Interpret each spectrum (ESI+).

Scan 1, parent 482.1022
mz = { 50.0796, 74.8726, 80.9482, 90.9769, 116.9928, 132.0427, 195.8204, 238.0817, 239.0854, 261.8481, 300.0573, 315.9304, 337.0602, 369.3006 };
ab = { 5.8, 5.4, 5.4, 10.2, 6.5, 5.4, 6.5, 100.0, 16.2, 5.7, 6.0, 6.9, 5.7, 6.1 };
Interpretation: No confident match or formula. Eluted at 3.5 min.

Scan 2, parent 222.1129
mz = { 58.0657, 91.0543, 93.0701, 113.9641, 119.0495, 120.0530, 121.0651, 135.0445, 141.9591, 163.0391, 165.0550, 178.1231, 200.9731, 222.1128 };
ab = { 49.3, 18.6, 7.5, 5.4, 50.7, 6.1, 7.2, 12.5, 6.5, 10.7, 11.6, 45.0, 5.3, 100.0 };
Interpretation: Ion formula C12H16NO3+; adduct and structure open. (p = 1.00). Eluted at 3.1 min.
Annotated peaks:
- 222.1128: C12H16NO3+ precursor
- 178.1231: C11H16NO+ (loss of CO2)
- 165.0550: C9H9O3+ (loss of C3H7N)
- 163.0391: C9H7O3+ (loss of C3H9N)
- 135.0445: C8H7O2+ (loss of C4H9NO)
- 121.0651: C8H9O+
- 119.0495: C8H7O+
- 93.0701: C7H9+
- 91.0543: C7H7+
- 58.0657: C3H8N+

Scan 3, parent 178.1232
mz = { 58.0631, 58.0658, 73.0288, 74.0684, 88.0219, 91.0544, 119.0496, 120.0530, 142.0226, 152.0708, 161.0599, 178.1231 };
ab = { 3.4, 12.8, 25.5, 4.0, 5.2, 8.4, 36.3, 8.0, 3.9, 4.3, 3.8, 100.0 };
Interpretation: Ion formula C11H16NO+; adduct and structure open. (p = 1.00). Eluted at 2.3 min.
Chance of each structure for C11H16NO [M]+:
- trimethyl(phenacyl)azanium, C[N+](C)(C)CC(=O)c1ccccc1 0.26
- (2-formylphenyl)methyl-trimethylazanium, C[N+](C)(C)Cc1ccccc1C=O 0.20
- (3-formylphenyl)methyl-trimethylazanium, C[N+](C)(C)Cc1cccc(C=O)c1 0.13
- [(E)-2-(4-hydroxyphenyl)ethenyl]-trimethylazanium, C[N+](C)(C)C=Cc1ccc(O)cc1 0.12
- (4-formylphenyl)methyl-trimethylazanium, C[N+](C)(C)Cc1ccc(C=O)cc1 0.05
- not listed 0.24
Annotated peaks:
- 178.1231: C11H16NO+ precursor
- 119.0496: C8H7O+ (loss of C3H9N)
- 91.0544: C7H7+ (loss of C4H9NO)
- 58.0658: C3H8N+

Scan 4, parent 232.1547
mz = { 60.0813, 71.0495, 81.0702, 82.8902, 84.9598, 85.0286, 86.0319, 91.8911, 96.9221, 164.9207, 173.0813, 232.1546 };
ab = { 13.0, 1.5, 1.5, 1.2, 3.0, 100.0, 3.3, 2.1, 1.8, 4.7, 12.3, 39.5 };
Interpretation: acylcarnitine; CAR 4:0; C11H21NO4; [M+H]+. Branching and the place of the chain on the backbone are not determined. Eluted at 0.8 min.
Annotated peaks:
- 232.1546: C11H22NO4+ precursor
- 173.0813: C8H13O4+ (loss of C3H9N)
- 85.0286: C4H5O2+
- 60.0813: C3H10N+

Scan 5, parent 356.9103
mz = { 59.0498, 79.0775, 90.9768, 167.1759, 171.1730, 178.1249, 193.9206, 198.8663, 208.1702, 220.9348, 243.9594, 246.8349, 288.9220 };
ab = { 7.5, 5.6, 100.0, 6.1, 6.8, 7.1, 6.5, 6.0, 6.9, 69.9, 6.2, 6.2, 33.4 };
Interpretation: No annotation. Eluted at 3.2 min.

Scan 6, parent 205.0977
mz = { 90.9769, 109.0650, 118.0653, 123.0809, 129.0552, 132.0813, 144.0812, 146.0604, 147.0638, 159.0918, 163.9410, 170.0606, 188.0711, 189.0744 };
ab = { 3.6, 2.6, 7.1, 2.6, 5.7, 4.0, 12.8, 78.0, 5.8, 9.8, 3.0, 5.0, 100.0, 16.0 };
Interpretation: Level 2: Tryptophan | C11H12N2O2 | [M+H]+ | NC(Cc1c[nH]c2ccccc12)C(=O)O Ambiguous: O=C(O)CNCc1c[nH]c2ccccc12 fits too. (Organoheterocyclic compounds > Indoles and derivatives). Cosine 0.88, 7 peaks. Eluted at 1.3 min.
Annotated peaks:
- 188.0711: C11H10NO2+ (loss of NH3)
- 170.0606: C11H8NO+ (loss of H2O + NH3)
- 159.0918: C10H11N2+ (loss of CH2O2)
- 146.0604: C9H8NO+ (loss of C2H5NO)
- 144.0812: C10H10N+ (loss of CH3NO2)
- 132.0813: C9H10N+ (loss of C2H3NO2)
- 118.0653: C8H8N+ (loss of C3H5NO2)

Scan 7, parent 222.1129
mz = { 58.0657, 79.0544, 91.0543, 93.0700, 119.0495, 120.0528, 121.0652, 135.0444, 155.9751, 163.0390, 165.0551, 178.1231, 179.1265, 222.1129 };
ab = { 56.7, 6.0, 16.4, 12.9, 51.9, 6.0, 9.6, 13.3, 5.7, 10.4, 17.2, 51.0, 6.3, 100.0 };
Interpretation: Ion formula C12H16NO3+; adduct and structure open. (p = 1.00). Eluted at 1.3 min.
Annotated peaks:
- 222.1129: C12H16NO3+ precursor
- 178.1231: C11H16NO+ (loss of CO2)
- 165.0551: C9H9O3+ (loss of C3H7N)
- 163.0390: C9H7O3+ (loss of C3H9N)
- 135.0444: C8H7O2+ (loss of C4H9NO)
- 121.0652: C8H9O+
- 119.0495: C8H7O+
- 93.0700: C7H9+
- 91.0543: C7H7+
- 79.0544: C6H7+
- 58.0657: C3H8N+

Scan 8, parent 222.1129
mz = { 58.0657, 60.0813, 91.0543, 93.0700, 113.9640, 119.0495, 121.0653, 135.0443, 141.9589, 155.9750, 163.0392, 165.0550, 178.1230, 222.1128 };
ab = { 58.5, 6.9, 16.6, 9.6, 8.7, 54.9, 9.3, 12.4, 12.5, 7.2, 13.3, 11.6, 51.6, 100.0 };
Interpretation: Ion formula C12H16NO3+; adduct and structure open. (p = 1.00). Eluted at 2.2 min.
Annotated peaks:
- 222.1128: C12H16NO3+ precursor
- 178.1230: C11H16NO+ (loss of CO2)
- 165.0550: C9H9O3+ (loss of C3H7N)
- 163.0392: C9H7O3+ (loss of C3H9N)
- 135.0443: C8H7O2+ (loss of C4H9NO)
- 121.0653: C8H9O+
- 119.0495: C8H7O+
- 93.0700: C7H9+
- 91.0543: C7H7+
- 60.0813: C3H10N+
- 58.0657: C3H8N+

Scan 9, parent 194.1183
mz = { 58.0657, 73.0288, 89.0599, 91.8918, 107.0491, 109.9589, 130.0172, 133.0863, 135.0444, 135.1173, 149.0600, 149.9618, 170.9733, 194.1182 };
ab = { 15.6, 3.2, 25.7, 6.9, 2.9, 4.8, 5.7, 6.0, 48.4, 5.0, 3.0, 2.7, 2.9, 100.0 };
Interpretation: Ion formula C11H16NO2+; adduct and structure open. (p = 0.99). Eluted at 2.8 min.
Chance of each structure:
- (3-carboxyphenyl)methyl-trimethylazanium, C[N+](C)(C)Cc1cccc(C(=O)O)c1 as [M]+ 0.22
- (4-carboxyphenyl)methyl-trimethylazanium, C[N+](C)(C)Cc1ccc(C(=O)O)cc1 as [M]+ 0.17
- 1,3-Benzodioxolylbutanamine, CCC(N)Cc1ccc2c(c1)OCO2 as [M+H]+ 0.11
- C[N+](C)(C)CC(=O)c1ccc(O)cc1 as [M]+ (in silico) 0.03
- not listed 0.47
Annotated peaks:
- 194.1182: C11H16NO2+ precursor
- 149.0600: C9H9O2+ (loss of C2H7N)
- 135.1173: C10H15+ (loss of CHNO2)
- 135.0444: C8H7O2+ (loss of C3H9N)
- 107.0491: C7H7O+ (loss of C4H9NO)
- 73.0288: C3H5O2+
- 58.0657: C3H8N+

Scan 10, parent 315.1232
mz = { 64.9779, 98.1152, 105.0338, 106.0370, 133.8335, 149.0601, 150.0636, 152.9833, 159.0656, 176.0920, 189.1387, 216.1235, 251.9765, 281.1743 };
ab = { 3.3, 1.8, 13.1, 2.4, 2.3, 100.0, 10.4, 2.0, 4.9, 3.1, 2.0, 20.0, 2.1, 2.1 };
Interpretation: Unassigned. Eluted at 1.7 min.

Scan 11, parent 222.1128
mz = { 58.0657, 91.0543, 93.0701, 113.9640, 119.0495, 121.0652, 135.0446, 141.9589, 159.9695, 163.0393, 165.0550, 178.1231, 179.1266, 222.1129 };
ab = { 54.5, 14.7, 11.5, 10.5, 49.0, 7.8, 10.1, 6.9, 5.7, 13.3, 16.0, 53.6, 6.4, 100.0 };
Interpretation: Ion formula C12H16NO3+; adduct and structure open. (p = 1.00). Eluted at 3.4 min.
Annotated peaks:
- 222.1129: C12H16NO3+ precursor
- 178.1231: C11H16NO+ (loss of CO2)
- 165.0550: C9H9O3+ (loss of C3H7N)
- 163.0393: C9H7O3+ (loss of C3H9N)
- 135.0446: C8H7O2+ (loss of C4H9NO)
- 121.0652: C8H9O+
- 119.0495: C8H7O+
- 93.0701: C7H9+
- 91.0543: C7H7+
- 58.0657: C3H8N+

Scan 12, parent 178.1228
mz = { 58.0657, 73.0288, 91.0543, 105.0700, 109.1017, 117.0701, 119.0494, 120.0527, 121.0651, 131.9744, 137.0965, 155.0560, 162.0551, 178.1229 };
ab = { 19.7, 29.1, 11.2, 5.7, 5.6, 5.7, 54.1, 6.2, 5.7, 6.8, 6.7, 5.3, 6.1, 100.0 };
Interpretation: Ion formula C11H16NO+; adduct and structure open. (p = 1.00). Eluted at 2.8 min.
Chance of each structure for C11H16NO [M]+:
- trimethyl(phenacyl)azanium, C[N+](C)(C)CC(=O)c1ccccc1 0.26
- (2-formylphenyl)methyl-trimethylazanium, C[N+](C)(C)Cc1ccccc1C=O 0.20
- (3-formylphenyl)methyl-trimethylazanium, C[N+](C)(C)Cc1cccc(C=O)c1 0.13
- [(E)-2-(4-hydroxyphenyl)ethenyl]-trimethylazanium, C[N+](C)(C)C=Cc1ccc(O)cc1 0.12
- (4-formylphenyl)methyl-trimethylazanium, C[N+](C)(C)Cc1ccc(C=O)cc1 0.05
- not listed 0.24
Annotated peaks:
- 178.1229: C11H16NO+ precursor
- 137.0965: C9H13O+ (loss of C2H3N)
- 121.0651: C8H9O+ (loss of C3H7N)
- 119.0494: C8H7O+ (loss of C3H9N)
- 117.0701: C9H9+ (loss of C2H7NO)
- 109.1017: C8H13+ (loss of C3H3NO)
- 105.0700: C8H9+ (loss of C3H7NO)
- 91.0543: C7H7+ (loss of C4H9NO)
- 58.0657: C3H8N+

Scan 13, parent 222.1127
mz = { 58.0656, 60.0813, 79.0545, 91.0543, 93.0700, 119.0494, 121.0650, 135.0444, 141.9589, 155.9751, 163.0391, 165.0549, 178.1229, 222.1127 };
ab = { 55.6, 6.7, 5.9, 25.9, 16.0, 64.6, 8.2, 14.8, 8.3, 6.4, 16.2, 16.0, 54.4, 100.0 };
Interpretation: Ion formula C12H16NO3+; adduct and structure open. (p = 1.00). Eluted at 2.9 min.
Annotated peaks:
- 222.1127: C12H16NO3+ precursor
- 178.1229: C11H16NO+ (loss of CO2)
- 165.0549: C9H9O3+ (loss of C3H7N)
- 163.0391: C9H7O3+ (loss of C3H9N)
- 135.0444: C8H7O2+ (loss of C4H9NO)
- 121.0650: C8H9O+
- 119.0494: C8H7O+
- 93.0700: C7H9+
- 91.0543: C7H7+
- 79.0545: C6H7+
- 60.0813: C3H10N+
- 58.0656: C3H8N+

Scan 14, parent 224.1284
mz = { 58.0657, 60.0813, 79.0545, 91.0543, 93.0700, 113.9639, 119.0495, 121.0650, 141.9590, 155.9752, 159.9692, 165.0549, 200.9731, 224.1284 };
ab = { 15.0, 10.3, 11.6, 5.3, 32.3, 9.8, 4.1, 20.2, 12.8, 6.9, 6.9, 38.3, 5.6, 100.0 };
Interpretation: Ion formula C12H18NO3+; adduct and structure open. (p = 1.00). Eluted at 2.9 min.
Annotated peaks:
- 224.1284: C12H18NO3+ precursor
- 165.0549: C9H9O3+ (loss of C3H9N)
- 121.0650: C8H9O+
- 119.0495: C8H7O+
- 93.0700: C7H9+
- 91.0543: C7H7+
- 79.0545: C6H7+
- 60.0813: C3H10N+
- 58.0657: C3H8N+

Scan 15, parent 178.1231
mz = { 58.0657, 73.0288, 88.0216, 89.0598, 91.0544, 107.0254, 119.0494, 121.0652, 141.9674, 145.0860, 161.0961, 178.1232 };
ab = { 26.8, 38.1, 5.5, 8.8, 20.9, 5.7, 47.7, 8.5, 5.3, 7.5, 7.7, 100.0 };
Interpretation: Ion formula C11H16NO+; adduct and structure open. (p = 1.00). Eluted at 3.3 min.
Chance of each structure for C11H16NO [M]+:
- trimethyl(phenacyl)azanium, C[N+](C)(C)CC(=O)c1ccccc1 0.22
- (2-formylphenyl)methyl-trimethylazanium, C[N+](C)(C)Cc1ccccc1C=O 0.14
- (3-formylphenyl)methyl-trimethylazanium, C[N+](C)(C)Cc1cccc(C=O)c1 0.10
- (4-formylphenyl)methyl-trimethylazanium, C[N+](C)(C)Cc1ccc(C=O)cc1 0.03
- not listed 0.51
Annotated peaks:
- 178.1232: C11H16NO+ precursor
- 161.0961: C11H13O+ (loss of NH3)
- 121.0652: C8H9O+ (loss of C3H7N)
- 119.0494: C8H7O+ (loss of C3H9N)
- 91.0544: C7H7+ (loss of C4H9NO)
- 58.0657: C3H8N+

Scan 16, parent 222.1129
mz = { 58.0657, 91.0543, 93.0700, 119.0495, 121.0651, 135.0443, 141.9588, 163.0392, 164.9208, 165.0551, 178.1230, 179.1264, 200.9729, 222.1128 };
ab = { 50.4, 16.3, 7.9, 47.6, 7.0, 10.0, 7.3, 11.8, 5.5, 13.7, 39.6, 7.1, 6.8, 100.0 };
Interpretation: Ion formula C12H16NO3+; adduct and structure open. (p = 1.00). Eluted at 0.9 min.
Annotated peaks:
- 222.1128: C12H16NO3+ precursor
- 178.1230: C11H16NO+ (loss of CO2)
- 165.0551: C9H9O3+ (loss of C3H7N)
- 163.0392: C9H7O3+ (loss of C3H9N)
- 135.0443: C8H7O2+ (loss of C4H9NO)
- 121.0651: C8H9O+
- 119.0495: C8H7O+
- 93.0700: C7H9+
- 91.0543: C7H7+
- 58.0657: C3H8N+

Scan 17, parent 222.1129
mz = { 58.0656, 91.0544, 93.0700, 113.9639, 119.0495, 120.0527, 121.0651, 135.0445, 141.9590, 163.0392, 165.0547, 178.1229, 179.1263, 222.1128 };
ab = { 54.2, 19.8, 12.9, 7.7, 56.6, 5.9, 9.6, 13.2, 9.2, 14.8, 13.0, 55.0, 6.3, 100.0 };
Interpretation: Ion formula C12H16NO3+; adduct and structure open. (p = 1.00). Eluted at 2.7 min.
Annotated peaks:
- 222.1128: C12H16NO3+ precursor
- 178.1229: C11H16NO+ (loss of CO2)
- 165.0547: C9H9O3+ (loss of C3H7N)
- 163.0392: C9H7O3+ (loss of C3H9N)
- 135.0445: C8H7O2+ (loss of C4H9NO)
- 121.0651: C8H9O+
- 119.0495: C8H7O+
- 93.0700: C7H9+
- 91.0544: C7H7+
- 58.0656: C3H8N+

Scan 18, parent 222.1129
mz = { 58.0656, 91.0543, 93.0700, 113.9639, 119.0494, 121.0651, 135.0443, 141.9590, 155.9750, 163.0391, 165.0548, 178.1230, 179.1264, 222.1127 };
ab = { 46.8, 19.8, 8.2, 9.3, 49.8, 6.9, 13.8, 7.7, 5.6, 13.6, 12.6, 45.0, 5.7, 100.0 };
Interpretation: Ion formula C12H16NO3+; adduct and structure open. (p = 1.00). Eluted at 2.4 min.
Annotated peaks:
- 222.1127: C12H16NO3+ precursor
- 178.1230: C11H16NO+ (loss of CO2)
- 165.0548: C9H9O3+ (loss of C3H7N)
- 163.0391: C9H7O3+ (loss of C3H9N)
- 135.0443: C8H7O2+ (loss of C4H9NO)
- 121.0651: C8H9O+
- 119.0494: C8H7O+
- 93.0700: C7H9+
- 91.0543: C7H7+
- 58.0656: C3H8N+

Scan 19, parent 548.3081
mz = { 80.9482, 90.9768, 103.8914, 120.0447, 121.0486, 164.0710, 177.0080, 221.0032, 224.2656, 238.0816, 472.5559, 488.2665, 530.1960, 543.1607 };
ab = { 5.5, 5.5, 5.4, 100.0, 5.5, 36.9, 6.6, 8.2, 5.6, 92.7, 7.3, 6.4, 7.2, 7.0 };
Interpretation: No annotation. Eluted at 3.5 min.

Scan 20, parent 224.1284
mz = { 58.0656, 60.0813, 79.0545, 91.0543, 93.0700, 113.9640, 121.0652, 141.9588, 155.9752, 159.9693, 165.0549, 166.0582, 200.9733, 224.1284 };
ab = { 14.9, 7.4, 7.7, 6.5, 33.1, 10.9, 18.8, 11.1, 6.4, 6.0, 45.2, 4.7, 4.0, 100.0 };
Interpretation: Ion formula C12H18NO3+; adduct and structure open. (p = 1.00). Eluted at 2.5 min.
Annotated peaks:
- 224.1284: C12H18NO3+ precursor
- 165.0549: C9H9O3+ (loss of C3H9N)
- 121.0652: C8H9O+
- 93.0700: C7H9+
- 91.0543: C7H7+
- 79.0545: C6H7+
- 60.0813: C3H10N+
- 58.0656: C3H8N+

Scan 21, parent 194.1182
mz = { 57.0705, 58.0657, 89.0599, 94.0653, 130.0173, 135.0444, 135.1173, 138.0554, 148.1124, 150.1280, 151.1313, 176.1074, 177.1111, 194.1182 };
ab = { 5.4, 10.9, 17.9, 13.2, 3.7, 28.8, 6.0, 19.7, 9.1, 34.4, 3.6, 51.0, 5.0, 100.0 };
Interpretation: Ion formula C11H16NO2+; adduct and structure open. (p = 1.00). Eluted at 3.5 min.
Annotated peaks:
- 194.1182: C11H16NO2+ precursor
- 176.1074: C11H14NO+ (loss of H2O)
- 150.1280: C10H16N+ (loss of CO2)
- 148.1124: C10H14N+ (loss of CH2O2)
- 138.0554: C7H8NO2+ (loss of C4H8)
- 135.1173: C10H15+ (loss of CHNO2)
- 135.0444: C8H7O2+ (loss of C3H9N)
- 94.0653: C6H8N+
- 58.0657: C3H8N+
- 57.0705: C4H9+

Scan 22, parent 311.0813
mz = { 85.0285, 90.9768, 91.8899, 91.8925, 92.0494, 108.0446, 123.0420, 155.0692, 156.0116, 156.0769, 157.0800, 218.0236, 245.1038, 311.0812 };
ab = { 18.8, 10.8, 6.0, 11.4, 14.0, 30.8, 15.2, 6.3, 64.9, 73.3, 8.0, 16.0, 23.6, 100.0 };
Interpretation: Tentative: Sulfadimethoxine (C12H14N4O4S, [M+H]+), COc1cc(NS(=O)(=O)c2ccc(N)cc2)nc(OC)n1, or a close isomer. The isomer Sulfadoxine (COc1ncnc(NS(=O)(=O)c2ccc(N)cc2)c1OC) fits about as well. (Benzene and substituted derivatives). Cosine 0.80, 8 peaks. Eluted at 3.6 min.
Annotated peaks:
- 311.0812: C12H15N4O4S+ precursor
- 245.1038: C12H13N4O2+ (loss of H2O2S)
- 218.0236: C6H8N3O4S+ (loss of C6H7N)
- 156.0769: C6H10N3O2+
- 156.0116: C6H6NO2S+
- 108.0446: C6H6NO+
- 92.0494: C6H6N+

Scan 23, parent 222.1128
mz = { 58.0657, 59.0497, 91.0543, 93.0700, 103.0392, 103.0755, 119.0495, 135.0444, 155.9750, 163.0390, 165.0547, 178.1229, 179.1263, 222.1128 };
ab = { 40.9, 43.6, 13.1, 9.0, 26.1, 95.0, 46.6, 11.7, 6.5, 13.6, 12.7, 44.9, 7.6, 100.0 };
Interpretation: Ion formula C12H16NO3+; adduct and structure open. (p = 0.99). Eluted at 1.6 min.
Annotated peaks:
- 222.1128: C12H16NO3+ precursor
- 178.1229: C11H16NO+ (loss of CO2)
- 165.0547: C9H9O3+ (loss of C3H7N)
- 163.0390: C9H7O3+ (loss of C3H9N)
- 135.0444: C8H7O2+ (loss of C4H9NO)
- 119.0495: C8H7O+
- 103.0755: C5H11O2+
- 103.0392: C4H7O3+
- 93.0700: C7H9+
- 91.0543: C7H7+
- 59.0497: C3H7O+
- 58.0657: C3H8N+

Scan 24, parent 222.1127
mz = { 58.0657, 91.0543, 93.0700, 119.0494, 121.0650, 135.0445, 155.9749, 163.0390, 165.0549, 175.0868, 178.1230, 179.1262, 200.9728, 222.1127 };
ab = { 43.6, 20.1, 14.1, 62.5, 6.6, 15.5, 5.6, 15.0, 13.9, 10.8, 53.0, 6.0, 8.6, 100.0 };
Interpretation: Ion formula C12H16NO3+; adduct and structure open. (p = 1.00). Eluted at 1.1 min.
Annotated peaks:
- 222.1127: C12H16NO3+ precursor
- 178.1230: C11H16NO+ (loss of CO2)
- 165.0549: C9H9O3+ (loss of C3H7N)
- 163.0390: C9H7O3+ (loss of C3H9N)
- 135.0445: C8H7O2+ (loss of C4H9NO)
- 121.0650: C8H9O+
- 119.0494: C8H7O+
- 93.0700: C7H9+
- 91.0543: C7H7+
- 58.0657: C3H8N+

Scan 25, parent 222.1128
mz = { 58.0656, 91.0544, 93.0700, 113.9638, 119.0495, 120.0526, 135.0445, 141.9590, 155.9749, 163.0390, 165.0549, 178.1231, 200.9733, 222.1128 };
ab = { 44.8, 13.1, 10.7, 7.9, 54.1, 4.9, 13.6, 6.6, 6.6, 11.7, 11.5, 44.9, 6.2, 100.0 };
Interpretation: Ion formula C12H16NO3+; adduct and structure open. (p = 1.00). Eluted at 2.0 min.
Annotated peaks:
- 222.1128: C12H16NO3+ precursor
- 178.1231: C11H16NO+ (loss of CO2)
- 165.0549: C9H9O3+ (loss of C3H7N)
- 163.0390: C9H7O3+ (loss of C3H9N)
- 135.0445: C8H7O2+ (loss of C4H9NO)
- 119.0495: C8H7O+
- 93.0700: C7H9+
- 91.0544: C7H7+
- 58.0656: C3H8N+

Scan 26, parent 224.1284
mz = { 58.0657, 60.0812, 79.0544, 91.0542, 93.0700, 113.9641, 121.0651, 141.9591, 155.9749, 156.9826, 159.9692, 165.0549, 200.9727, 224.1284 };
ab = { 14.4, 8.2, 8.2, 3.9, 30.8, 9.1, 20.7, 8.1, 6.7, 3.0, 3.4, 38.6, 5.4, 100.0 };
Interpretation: Ion formula C12H18NO3+; adduct and structure open. (p = 1.00). Eluted at 1.8 min.
Annotated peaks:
- 224.1284: C12H18NO3+ precursor
- 165.0549: C9H9O3+ (loss of C3H9N)
- 121.0651: C8H9O+
- 93.0700: C7H9+
- 91.0542: C7H7+
- 79.0544: C6H7+
- 60.0812: C3H10N+
- 58.0657: C3H8N+

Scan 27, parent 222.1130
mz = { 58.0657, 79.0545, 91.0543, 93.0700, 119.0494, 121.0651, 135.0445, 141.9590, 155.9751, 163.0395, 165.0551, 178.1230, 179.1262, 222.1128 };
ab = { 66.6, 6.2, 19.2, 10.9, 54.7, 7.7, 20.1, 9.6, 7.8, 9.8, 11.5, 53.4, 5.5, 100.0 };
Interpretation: Ion formula C12H16NO3+; adduct and structure open. (p = 1.00). Eluted at 2.5 min.
Annotated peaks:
- 222.1128: C12H16NO3+ precursor
- 178.1230: C11H16NO+ (loss of CO2)
- 165.0551: C9H9O3+ (loss of C3H7N)
- 163.0395: C9H7O3+ (loss of C3H9N)
- 135.0445: C8H7O2+ (loss of C4H9NO)
- 121.0651: C8H9O+
- 119.0494: C8H7O+
- 93.0700: C7H9+
- 91.0543: C7H7+
- 79.0545: C6H7+
- 58.0657: C3H8N+

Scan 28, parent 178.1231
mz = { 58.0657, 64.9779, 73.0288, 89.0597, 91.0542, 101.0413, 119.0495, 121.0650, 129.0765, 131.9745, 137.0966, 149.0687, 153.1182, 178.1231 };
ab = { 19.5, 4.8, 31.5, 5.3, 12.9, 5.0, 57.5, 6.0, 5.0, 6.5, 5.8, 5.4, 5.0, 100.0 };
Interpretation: Ion formula C11H16NO+; adduct and structure open. (p = 1.00). Eluted at 2.5 min.
Chance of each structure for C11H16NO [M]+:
- trimethyl(phenacyl)azanium, C[N+](C)(C)CC(=O)c1ccccc1 0.21
- (2-formylphenyl)methyl-trimethylazanium, C[N+](C)(C)Cc1ccccc1C=O 0.14
- (3-formylphenyl)methyl-trimethylazanium, C[N+](C)(C)Cc1cccc(C=O)c1 0.10
- (4-formylphenyl)methyl-trimethylazanium, C[N+](C)(C)Cc1ccc(C=O)cc1 0.03
- not listed 0.52
Annotated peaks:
- 178.1231: C11H16NO+ precursor
- 137.0966: C9H13O+ (loss of C2H3N)
- 121.0650: C8H9O+ (loss of C3H7N)
- 119.0495: C8H7O+ (loss of C3H9N)
- 91.0542: C7H7+ (loss of C4H9NO)
- 58.0657: C3H8N+

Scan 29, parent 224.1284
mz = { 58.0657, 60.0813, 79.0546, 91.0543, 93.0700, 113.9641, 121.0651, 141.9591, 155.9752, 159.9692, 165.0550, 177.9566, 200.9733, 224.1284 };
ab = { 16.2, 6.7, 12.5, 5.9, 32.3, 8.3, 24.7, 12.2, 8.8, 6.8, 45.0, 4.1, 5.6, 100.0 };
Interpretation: Ion formula C12H18NO3+; adduct and structure open. (p = 1.00). Eluted at 2.2 min.
Annotated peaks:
- 224.1284: C12H18NO3+ precursor
- 165.0550: C9H9O3+ (loss of C3H9N)
- 121.0651: C8H9O+
- 93.0700: C7H9+
- 91.0543: C7H7+
- 79.0546: C6H7+
- 60.0813: C3H10N+
- 58.0657: C3H8N+

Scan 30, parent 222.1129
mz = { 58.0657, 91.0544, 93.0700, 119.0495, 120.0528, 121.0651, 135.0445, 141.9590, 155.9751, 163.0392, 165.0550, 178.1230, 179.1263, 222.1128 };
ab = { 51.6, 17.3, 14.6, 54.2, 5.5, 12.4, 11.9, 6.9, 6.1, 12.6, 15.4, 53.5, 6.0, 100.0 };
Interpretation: Ion formula C12H16NO3+; adduct and structure open. (p = 1.00). Eluted at 1.5 min.
Annotated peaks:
- 222.1128: C12H16NO3+ precursor
- 178.1230: C11H16NO+ (loss of CO2)
- 165.0550: C9H9O3+ (loss of C3H7N)
- 163.0392: C9H7O3+ (loss of C3H9N)
- 135.0445: C8H7O2+ (loss of C4H9NO)
- 121.0651: C8H9O+
- 119.0495: C8H7O+
- 93.0700: C7H9+
- 91.0544: C7H7+
- 58.0657: C3H8N+

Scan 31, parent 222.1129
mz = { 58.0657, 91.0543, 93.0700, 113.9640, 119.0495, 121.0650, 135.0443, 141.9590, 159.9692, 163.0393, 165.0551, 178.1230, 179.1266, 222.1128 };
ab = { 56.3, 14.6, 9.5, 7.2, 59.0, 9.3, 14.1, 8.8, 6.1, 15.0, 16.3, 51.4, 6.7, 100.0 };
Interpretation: Ion formula C12H16NO3+; adduct and structure open. (p = 1.00). Eluted at 3.2 min.
Annotated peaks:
- 222.1128: C12H16NO3+ precursor
- 178.1230: C11H16NO+ (loss of CO2)
- 165.0551: C9H9O3+ (loss of C3H7N)
- 163.0393: C9H7O3+ (loss of C3H9N)
- 135.0443: C8H7O2+ (loss of C4H9NO)
- 121.0650: C8H9O+
- 119.0495: C8H7O+
- 93.0700: C7H9+
- 91.0543: C7H7+
- 58.0657: C3H8N+

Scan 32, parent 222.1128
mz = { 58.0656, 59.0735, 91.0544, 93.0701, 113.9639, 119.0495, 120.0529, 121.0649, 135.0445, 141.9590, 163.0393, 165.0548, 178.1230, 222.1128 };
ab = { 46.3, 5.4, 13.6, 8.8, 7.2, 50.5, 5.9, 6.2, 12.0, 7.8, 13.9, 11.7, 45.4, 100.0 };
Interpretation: Ion formula C12H16NO3+; adduct and structure open. (p = 1.00). Eluted at 1.8 min.
Annotated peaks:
- 222.1128: C12H16NO3+ precursor
- 178.1230: C11H16NO+ (loss of CO2)
- 165.0548: C9H9O3+ (loss of C3H7N)
- 163.0393: C9H7O3+ (loss of C3H9N)
- 135.0445: C8H7O2+ (loss of C4H9NO)
- 121.0649: C8H9O+
- 119.0495: C8H7O+
- 93.0701: C7H9+
- 91.0544: C7H7+
- 58.0656: C3H8N+

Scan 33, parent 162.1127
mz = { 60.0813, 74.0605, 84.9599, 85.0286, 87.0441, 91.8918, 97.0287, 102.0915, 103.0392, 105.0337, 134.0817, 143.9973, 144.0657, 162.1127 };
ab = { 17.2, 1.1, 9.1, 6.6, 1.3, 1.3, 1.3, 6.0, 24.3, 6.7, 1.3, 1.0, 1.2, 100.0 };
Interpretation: Ion formula C7H16NO3+; adduct and structure open. (p = 1.00). Eluted at 0.6 min.
Annotated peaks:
- 162.1127: C7H16NO3+ precursor
- 134.0817: C5H12NO3+ (loss of C2H4)
- 103.0392: C4H7O3+ (loss of C3H9N)
- 102.0915: C5H12NO+ (loss of C2H4O2)
- 87.0441: C4H7O2+ (loss of C3H9NO)
- 85.0286: C4H5O2+ (loss of C3H11NO)
- 74.0605: C3H8NO+ (loss of C4H8O2)
- 60.0813: C3H10N+

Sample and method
Organism: Homo sapiens
Instrument: Q Exactive
Study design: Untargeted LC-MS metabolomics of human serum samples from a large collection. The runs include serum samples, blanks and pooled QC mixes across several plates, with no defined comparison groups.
Material: serum
Dataset: U19 T1000 Serum Untargeted Metabolomics
Keywords: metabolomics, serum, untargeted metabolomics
